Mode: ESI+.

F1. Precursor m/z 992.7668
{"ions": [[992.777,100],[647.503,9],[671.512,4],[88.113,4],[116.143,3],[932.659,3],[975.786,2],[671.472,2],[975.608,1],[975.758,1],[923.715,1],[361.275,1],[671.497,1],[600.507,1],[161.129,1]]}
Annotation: Composition C65H102NO6+; not identified further. Class: Glycerolipids. Elutes at 588 s.
Annotated peaks: 361.275: C23H37O3+ | 647.503: C43H67O4+ | 671.472: C44H63O5+ | 671.512: C41H69NO6+• | 923.715: C61H95O6+ (loss of C4H7N) | 992.777: C65H102NO6+ precursor

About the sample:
Run type: pooled QC
Method: positive ion mode
Project: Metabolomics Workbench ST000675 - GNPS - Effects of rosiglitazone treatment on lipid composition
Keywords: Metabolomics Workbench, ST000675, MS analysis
